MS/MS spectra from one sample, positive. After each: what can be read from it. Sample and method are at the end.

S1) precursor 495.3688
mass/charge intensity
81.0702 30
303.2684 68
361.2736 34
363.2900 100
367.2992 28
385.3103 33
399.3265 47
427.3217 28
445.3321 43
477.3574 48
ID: Ion formula C29H51O6+; adduct and structure open. It comes off at 11.9 min.
Fragment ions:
  81.0702: C6H9+
  303.2684: C21H35O+
  361.2736: C23H37O3+
  363.2900: C23H39O3+
  367.2992: C26H39O+
  385.3103: C26H41O2+
  399.3265: C27H43O2+ loss of C2H8O4
  427.3217: C28H43O3+ loss of CH8O3
  445.3321: C28H45O4+ loss of CH6O2
  477.3574: C29H49O5+ loss of H2O

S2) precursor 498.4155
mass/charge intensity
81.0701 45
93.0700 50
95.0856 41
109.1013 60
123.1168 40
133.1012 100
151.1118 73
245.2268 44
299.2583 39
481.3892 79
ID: Ion C29H56NO5+, likely [M+NH4]+ of C29H52O5; structure open. It comes off at 12.0 min.
Fragment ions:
  81.0701: C6H9+
  93.0700: C7H9+
  95.0856: C7H11+
  109.1013: C8H13+
  123.1168: C9H15+
  133.1012: C10H13+
  151.1118: C10H15O+
  245.2268: C18H29+
  299.2583: C18H35O3+
  481.3892: C29H53O5+ loss of NH3

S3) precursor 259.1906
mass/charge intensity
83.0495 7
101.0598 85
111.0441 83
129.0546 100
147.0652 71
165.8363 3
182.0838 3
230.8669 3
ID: Ion formula C14H27O4+; adduct and structure open. Class: Fatty Acyls. It comes off at 11.9 min.
Fragment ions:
  83.0495: C5H7O+
  101.0598: C5H9O2+
  111.0441: C6H7O2+
  129.0546: C6H9O3+
  147.0652: C6H11O4+

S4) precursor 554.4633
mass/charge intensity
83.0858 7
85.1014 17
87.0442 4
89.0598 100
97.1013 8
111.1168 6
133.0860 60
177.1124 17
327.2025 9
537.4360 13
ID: Ion C29H64NO8+, likely [M+NH4]+ of C29H60O8; structure open. Class: Organooxygen compounds. It comes off at 11.6 min.
Fragment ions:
  83.0858: C6H11+
  85.1014: C6H13+
  87.0442: C4H7O2+
  97.1013: C7H13+
  111.1168: C8H15+
  327.2025: C14H31O8+
  537.4360: C29H61O8+ loss of NH3
Candidates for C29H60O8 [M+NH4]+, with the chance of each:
  CCCCCCCCCCCCCCCOCCOCCOCCOCCOCCOCCOCCO 0.48
  other 0.52

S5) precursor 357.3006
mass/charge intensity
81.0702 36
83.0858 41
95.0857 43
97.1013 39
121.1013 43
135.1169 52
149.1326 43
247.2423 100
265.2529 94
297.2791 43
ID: Lipid MG 18:1 (C21H40O4, [M+H]+), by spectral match. It comes off at 11.6 min.
Fragment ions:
  81.0702: C6H9+
  83.0858: C6H11+
  95.0857: C7H11+
  97.1013: C7H13+
  121.1013: C9H13+
  135.1169: C10H15+
  149.1326: C11H17+
  247.2423: C18H31+
  265.2529: C18H33O+ loss of C3H8O3

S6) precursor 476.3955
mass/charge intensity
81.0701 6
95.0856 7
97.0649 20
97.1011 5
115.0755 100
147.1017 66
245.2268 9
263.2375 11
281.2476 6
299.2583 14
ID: Ion C26H54NO6+, likely [M+NH4]+ of C26H50O6; structure open. Class: Fatty Acyls. It comes off at 11.8 min.
Fragment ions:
  81.0701: C6H9+
  95.0856: C7H11+
  97.0649: C6H9O+
  97.1011: C7H13+
  115.0755: C6H11O2+
  147.1017: C7H15O3+
  245.2268: C18H29+
  299.2583: C18H35O3+

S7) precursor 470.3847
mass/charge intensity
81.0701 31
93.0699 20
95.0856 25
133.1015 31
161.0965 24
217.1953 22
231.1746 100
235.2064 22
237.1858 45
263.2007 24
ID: Ion formula probably C27H52NO5+. It comes off at 11.6 min.
Fragment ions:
  81.0701: C6H9+
  93.0699: C7H9+
  95.0856: C7H11+
  133.1015: C10H13+
  161.0965: C11H13O+
  217.1953: C16H25+
  231.1746: C16H23O+
  235.2064: C16H27O+
  237.1858: C15H25O2+

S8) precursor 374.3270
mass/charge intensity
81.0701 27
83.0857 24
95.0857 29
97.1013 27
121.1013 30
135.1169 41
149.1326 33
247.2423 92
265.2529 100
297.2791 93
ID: Ion C21H44NO4+, likely [M+NH4]+ of C21H40O4; structure open. Class: Fatty Acyls. It comes off at 11.6 min.
Fragment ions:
  81.0701: C6H9+
  83.0857: C6H11+
  95.0857: C7H11+
  97.1013: C7H13+
  121.1013: C9H13+
  135.1169: C10H15+
  149.1326: C11H17+
  247.2423: C18H31+
  265.2529: C18H33O+
  297.2791: C19H37O2+ loss of C2H7NO2

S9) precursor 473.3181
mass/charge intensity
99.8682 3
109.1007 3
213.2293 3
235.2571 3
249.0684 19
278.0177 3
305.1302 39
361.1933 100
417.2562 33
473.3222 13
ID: Ion C29H46O3P+, likely [M+H]+ of C29H45O3P; structure open. Class: Benzene and substituted derivatives. It comes off at 11.9 min.
Fragment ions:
  249.0684: C13H14O3P+
  305.1302: C17H22O3P+
  361.1933: C21H30O3P+
  417.2562: C25H38O3P+ loss of C4H8
  473.3222: precursor
Candidates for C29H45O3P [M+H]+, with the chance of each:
  CC(C)(C)c1ccc(OP(C)(=O)Oc2ccc(C(C)(C)C)cc2C(C)(C)C)c(C(C)(C)C)c1 0.25
  bis(2,4-ditert-butylphenyl) methyl phosphite, COP(Oc1ccc(C(C)(C)C)cc1C(C)(C)C)Oc1ccc(C(C)(C)C)cc1C(C)(C)C 0.14
  Cc1cc(C(C)(C)C)c(OP(O)Oc2ccc(C(C)(C)C)cc2C(C)(C)C)c(C(C)(C)C)c1 0.11
  other 0.50

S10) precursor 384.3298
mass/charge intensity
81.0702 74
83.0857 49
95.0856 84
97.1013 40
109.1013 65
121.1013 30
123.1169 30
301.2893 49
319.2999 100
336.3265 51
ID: Ion C23H46NOS+, likely [M+H]+ of C23H45NOS; structure open. It comes off at 12.0 min.
Fragment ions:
  81.0702: C6H9+
  83.0857: C6H11+
  95.0856: C7H11+
  97.1013: C7H13+
  109.1013: C8H13+
  121.1013: C9H13+
  123.1169: C9H15+
  301.2893: C22H37+ loss of CH9NOS
  319.2999: C22H39O+ loss of CH7NS
  336.3265: C22H42NO+ loss of CH4S

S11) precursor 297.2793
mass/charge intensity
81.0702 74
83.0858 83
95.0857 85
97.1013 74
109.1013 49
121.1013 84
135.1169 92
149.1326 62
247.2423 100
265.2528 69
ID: Ion formula C19H37O2+; adduct and structure open. Class: Fatty Acyls. It comes off at 11.6 min.
Fragment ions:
  81.0702: C6H9+
  83.0858: C6H11+
  95.0857: C7H11+
  97.1013: C7H13+
  109.1013: C8H13+
  121.1013: C9H13+
  135.1169: C10H15+
  149.1326: C11H17+
  247.2423: C18H31+ loss of CH6O2
  265.2528: C18H33O+ loss of CH4O

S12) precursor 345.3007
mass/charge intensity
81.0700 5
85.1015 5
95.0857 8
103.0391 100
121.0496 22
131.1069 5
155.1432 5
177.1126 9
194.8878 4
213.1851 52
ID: Ion C20H41O4+, likely [M+H]+ of C20H40O4; structure open. Class: Fatty Acyls. It comes off at 11.7 min.
Fragment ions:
  81.0700: C6H9+
  85.1015: C6H13+
  95.0857: C7H11+
  103.0391: C4H7O3+
  121.0496: C4H9O4+
  131.1069: C7H15O2+
  155.1432: C10H19O+
  213.1851: C13H25O2+

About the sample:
Source given for the study: environmental samples
Instrument: Q Exactive
Preparation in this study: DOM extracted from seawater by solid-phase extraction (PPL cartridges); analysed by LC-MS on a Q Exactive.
Extract: solid-phase extraction (PPL)
Setting: coral reef
Method: Q Exactive LC-MS
Material: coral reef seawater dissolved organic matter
Dataset: DOM - Curacao Coral Reef
